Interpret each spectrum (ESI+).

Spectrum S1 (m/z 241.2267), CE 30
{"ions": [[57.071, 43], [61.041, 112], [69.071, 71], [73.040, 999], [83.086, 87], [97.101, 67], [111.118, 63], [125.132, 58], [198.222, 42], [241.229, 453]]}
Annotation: Likely formula C14H28N2O ([M+H]+, ion C14H29N2O+). tR 12.7 min.
Structure candidates for C14H28N2O [M+H]+, most likely first: 4-undecylimidazolidin-2-one, CCCCCCCCCCCC1CNC(=O)N1 8%; 5,5-dipentyl-1,3-diazinan-2-one, CCCCCC1(CCCCC)CNC(=O)NC1 7%; 4,5,6-tri(propan-2-yl)-1,3-diazepan-2-one, CC(C)C1CNC(=O)NC(C(C)C)C1C(C)C 4%; CCCCCC1(CCCCC)CCNC(=O)N1 (in silico) 3%; something else 78%
Peak formulas, by exact mass: 57.071 = C4H9+; 69.071 = C5H9+; 73.040 = C2H5N2O+; 83.086 = C6H11+; 97.101 = C7H13+; 111.118 = C8H15+; 125.132 = C9H17+; 198.222 = C13H28N+ (HNCO lost); 241.229 = C14H29N2O+ precursor

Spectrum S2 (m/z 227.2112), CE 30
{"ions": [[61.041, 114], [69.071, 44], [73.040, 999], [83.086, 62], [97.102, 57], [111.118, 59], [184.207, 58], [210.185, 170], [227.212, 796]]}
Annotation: Likely formula C13H26N2O ([M+H]+, ion C13H27N2O+). tR 12.3 min.
Peak formulas, by exact mass: 69.071 = C5H9+; 73.040 = C2H5N2O+; 83.086 = C6H11+; 97.102 = C7H13+; 111.118 = C8H15+; 184.207 = C12H26N+ (HNCO lost); 210.185 = C13H24NO+ (NH3 lost); 227.212 = C13H27N2O+ precursor

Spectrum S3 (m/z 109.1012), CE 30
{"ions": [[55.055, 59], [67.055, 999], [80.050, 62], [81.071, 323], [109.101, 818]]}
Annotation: The ion is C8H13+. tR 12.1 min.
Peak formulas, by exact mass: 55.055 = C4H7+ (C4H6 lost); 67.055 = C5H7+ (C3H6 lost); 81.071 = C6H9+ (C2H4 lost); 109.101 = C8H13+ precursor

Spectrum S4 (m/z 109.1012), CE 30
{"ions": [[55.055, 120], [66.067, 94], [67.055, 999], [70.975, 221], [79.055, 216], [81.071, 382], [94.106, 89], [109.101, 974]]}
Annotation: The ion is C8H13+. tR 12.6 min.
Peak formulas, by exact mass: 55.055 = C4H7+ (C4H6 lost); 67.055 = C5H7+ (C3H6 lost); 79.055 = C6H7+ (C2H6 lost); 81.071 = C6H9+ (C2H4 lost); 109.101 = C8H13+ precursor

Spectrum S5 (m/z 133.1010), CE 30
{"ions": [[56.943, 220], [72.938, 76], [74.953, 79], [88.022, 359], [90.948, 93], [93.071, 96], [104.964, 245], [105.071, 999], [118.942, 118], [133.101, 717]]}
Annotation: The ion is C10H13+. tR 12.2 min.
Peak formulas, by exact mass: 93.071 = C7H9+ (C3H4 lost); 105.071 = C8H9+ (C2H4 lost); 133.101 = C10H13+ precursor

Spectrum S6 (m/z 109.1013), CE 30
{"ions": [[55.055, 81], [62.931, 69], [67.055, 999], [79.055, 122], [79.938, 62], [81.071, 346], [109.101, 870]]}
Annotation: The ion is C8H13+. tR 12.3 min.
Peak formulas, by exact mass: 55.055 = C4H7+ (C4H6 lost); 67.055 = C5H7+ (C3H6 lost); 79.055 = C6H7+ (C2H6 lost); 81.071 = C6H9+ (C2H4 lost); 109.101 = C8H13+ precursor

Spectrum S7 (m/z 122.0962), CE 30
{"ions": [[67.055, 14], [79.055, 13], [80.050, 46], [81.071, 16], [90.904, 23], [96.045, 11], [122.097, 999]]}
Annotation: The ion is C8H12N+. tR 12.1 min.
Peak formulas, by exact mass: 67.055 = C5H7+ (C3H5N lost); 79.055 = C6H7+ (C2H5N lost); 80.050 = C5H6N+ (C3H6 lost); 81.071 = C6H9+ (C2H3N lost); 122.097 = C8H12N+ precursor

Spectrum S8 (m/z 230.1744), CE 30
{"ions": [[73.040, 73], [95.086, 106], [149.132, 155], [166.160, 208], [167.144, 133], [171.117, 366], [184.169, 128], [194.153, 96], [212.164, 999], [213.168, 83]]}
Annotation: Likely formula C12H23NO3 ([M+H]+, ion C12H24NO3+). Likely class: Fatty Acyls. tR 12.0 min.
Structure candidates for C12H23NO3 [M+H]+, most likely first: 12-amino-12-oxododecanoic acid, NC(=O)CCCCCCCCCCC(=O)O (in silico) 21%; something else 79%
Peak formulas, by exact mass: 95.086 = C7H11+; 166.160 = C11H20N+ (CH2O2 + H2O lost); 167.144 = C11H19O+ (CH5NO2 lost); 212.164 = C12H22NO2+ (H2O lost)

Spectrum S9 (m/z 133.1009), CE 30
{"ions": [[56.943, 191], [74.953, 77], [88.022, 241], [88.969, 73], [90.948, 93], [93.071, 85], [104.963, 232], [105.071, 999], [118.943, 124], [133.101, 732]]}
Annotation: The ion is C10H13+. tR 12.1 min.
Peak formulas, by exact mass: 93.071 = C7H9+ (C3H4 lost); 105.071 = C8H9+ (C2H4 lost); 133.101 = C10H13+ precursor

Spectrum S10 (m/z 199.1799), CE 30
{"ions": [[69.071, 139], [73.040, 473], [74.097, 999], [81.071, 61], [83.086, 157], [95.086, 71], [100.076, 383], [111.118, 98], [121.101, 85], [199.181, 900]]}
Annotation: Likely formula C11H22N2O ([M+H]+, ion C11H23N2O+). tR 12.1 min.
Structure candidates for C11H22N2O [M+H]+, most likely first: 3-cyclohexyl-1,1-diethylurea, CCN(CC)C(=O)NC1CCCCC1 10%; something else 90%
Peak formulas, by exact mass: 69.071 = C5H9+; 73.040 = C2H5N2O+; 74.097 = C4H12N+; 81.071 = C6H9+; 83.086 = C6H11+; 95.086 = C7H11+; 100.076 = C5H10NO+ (C6H13N lost); 111.118 = C8H15+ (C3H8N2O lost); 121.101 = C9H13+ (C2H10N2O lost); 199.181 = C11H23N2O+ precursor

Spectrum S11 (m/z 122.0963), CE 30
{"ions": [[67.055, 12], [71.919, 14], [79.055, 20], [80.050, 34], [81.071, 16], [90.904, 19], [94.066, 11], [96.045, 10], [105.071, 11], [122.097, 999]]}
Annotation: The ion is C8H12N+. tR 12.6 min.
Peak formulas, by exact mass: 67.055 = C5H7+ (C3H5N lost); 79.055 = C6H7+ (C2H5N lost); 80.050 = C5H6N+ (C3H6 lost); 81.071 = C6H9+ (C2H3N lost); 94.066 = C6H8N+ (C2H4 lost); 105.071 = C8H9+ (NH3 lost); 122.097 = C8H12N+ precursor

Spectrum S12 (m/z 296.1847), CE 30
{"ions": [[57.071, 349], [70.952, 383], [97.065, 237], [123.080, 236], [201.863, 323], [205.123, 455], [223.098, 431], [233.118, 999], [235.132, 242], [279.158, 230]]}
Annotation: The ion is C16H26NO4+. tR 12.5 min.
Peak formulas, by exact mass: 57.071 = C4H9+; 97.065 = C6H9O+; 123.080 = C8H11O+; 205.123 = C13H17O2+ (C3H9NO2 lost); 233.118 = C14H17O3+ (C2H9NO lost)

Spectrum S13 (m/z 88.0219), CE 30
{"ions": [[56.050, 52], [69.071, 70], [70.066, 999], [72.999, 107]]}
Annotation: No confident match or formula. tR 12.1 min.

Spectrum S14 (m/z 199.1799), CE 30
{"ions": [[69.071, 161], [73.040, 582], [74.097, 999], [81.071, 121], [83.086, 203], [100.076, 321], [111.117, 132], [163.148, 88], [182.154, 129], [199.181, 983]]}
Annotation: Likely formula C11H22N2O ([M+H]+, ion C11H23N2O+). tR 12.6 min.
Structure candidates for C11H22N2O [M+H]+, most likely first: 3-cyclohexyl-1,1-diethylurea, CCN(CC)C(=O)NC1CCCCC1 10%; something else 90%
Peak formulas, by exact mass: 69.071 = C5H9+; 73.040 = C2H5N2O+; 74.097 = C4H12N+; 81.071 = C6H9+; 83.086 = C6H11+; 100.076 = C5H10NO+ (C6H13N lost); 111.117 = C8H15+ (C3H8N2O lost); 182.154 = C11H20NO+ (NH3 lost); 199.181 = C11H23N2O+ precursor

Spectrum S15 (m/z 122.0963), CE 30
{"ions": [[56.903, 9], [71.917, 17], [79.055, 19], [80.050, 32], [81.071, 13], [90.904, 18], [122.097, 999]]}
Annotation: The ion is C8H12N+. Likely class: Pyridines and derivatives. tR 11.9 min.
Peak formulas, by exact mass: 79.055 = C6H7+ (C2H5N lost); 80.050 = C5H6N+ (C3H6 lost); 81.071 = C6H9+ (C2H3N lost); 122.097 = C8H12N+ precursor

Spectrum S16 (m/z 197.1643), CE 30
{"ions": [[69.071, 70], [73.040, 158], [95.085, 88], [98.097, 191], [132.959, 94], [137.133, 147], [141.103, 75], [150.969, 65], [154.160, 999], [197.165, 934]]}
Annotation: Likely formula C11H20N2O ([M+H]+, ion C11H21N2O+). tR 12.5 min.
Peak formulas, by exact mass: 69.071 = C5H9+; 73.040 = C2H5N2O+; 95.085 = C7H11+; 98.097 = C6H12N+ (C5H9NO lost); 137.133 = C10H17+ (CH4N2O lost); 141.103 = C7H13N2O+ (C4H8 lost); 154.160 = C10H20N+ (HNCO lost); 197.165 = C11H21N2O+ precursor

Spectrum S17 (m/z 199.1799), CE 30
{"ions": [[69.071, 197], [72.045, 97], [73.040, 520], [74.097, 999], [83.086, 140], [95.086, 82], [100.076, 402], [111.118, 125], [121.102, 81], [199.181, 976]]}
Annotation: Likely formula C11H22N2O ([M+H]+, ion C11H23N2O+). tR 12.4 min.
Structure candidates for C11H22N2O [M+H]+, most likely first: 3-cyclohexyl-1,1-diethylurea, CCN(CC)C(=O)NC1CCCCC1 10%; something else 90%
Peak formulas, by exact mass: 69.071 = C5H9+; 72.045 = C3H6NO+; 73.040 = C2H5N2O+; 74.097 = C4H12N+; 83.086 = C6H11+; 95.086 = C7H11+; 100.076 = C5H10NO+ (C6H13N lost); 111.118 = C8H15+ (C3H8N2O lost); 121.102 = C9H13+ (C2H10N2O lost); 199.181 = C11H23N2O+ precursor

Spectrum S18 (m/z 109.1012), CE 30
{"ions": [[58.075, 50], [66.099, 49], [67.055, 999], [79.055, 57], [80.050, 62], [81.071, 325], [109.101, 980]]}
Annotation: The ion is C8H13+. tR 12.5 min.
Peak formulas, by exact mass: 67.055 = C5H7+ (C3H6 lost); 79.055 = C6H7+ (C2H6 lost); 81.071 = C6H9+ (C2H4 lost); 109.101 = C8H13+ precursor

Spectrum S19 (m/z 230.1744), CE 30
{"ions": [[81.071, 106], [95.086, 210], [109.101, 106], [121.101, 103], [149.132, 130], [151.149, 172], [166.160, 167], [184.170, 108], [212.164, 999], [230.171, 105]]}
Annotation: The ion is C12H24NO3+. tR 12.2 min.
Peak formulas, by exact mass: 81.071 = C6H9+; 95.086 = C7H11+; 109.101 = C8H13+; 121.101 = C9H13+; 151.149 = C11H19+ (CH5NO3 lost); 166.160 = C11H20N+ (CH2O2 + H2O lost); 184.170 = C11H22NO+ (CH2O2 lost); 212.164 = C12H22NO2+ (H2O lost)

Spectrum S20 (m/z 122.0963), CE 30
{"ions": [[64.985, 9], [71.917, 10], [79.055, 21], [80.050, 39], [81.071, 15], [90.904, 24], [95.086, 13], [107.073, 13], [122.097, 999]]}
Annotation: The ion is C8H12N+. tR 12.3 min.
Peak formulas, by exact mass: 79.055 = C6H7+ (C2H5N lost); 80.050 = C5H6N+ (C3H6 lost); 81.071 = C6H9+ (C2H3N lost); 95.086 = C7H11+ (HCN lost); 107.073 = C7H9N+•; 122.097 = C8H12N+ precursor

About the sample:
Organism or sample type: Homo sapiens
MS platform: Agilent 6545 QTOF
Preparation in this study: Cells washed with PBS, extracted with ice-cold 80% methanol by freeze-thaw cycles, lyophilized; reversed-phase C18 LC with Agilent 6545 QTOF, m/z 100-1200, DDA MS/MS.
Sample: strain: MDA-MB-231; extract: 80% methanol; genotype: control (empty vector); material: breast cancer cells; chromatography: Reversed phase; Agilent InfityLab Poroshell 120 SB-C18 (100 x 2.1mm, 2.7um)
Dataset: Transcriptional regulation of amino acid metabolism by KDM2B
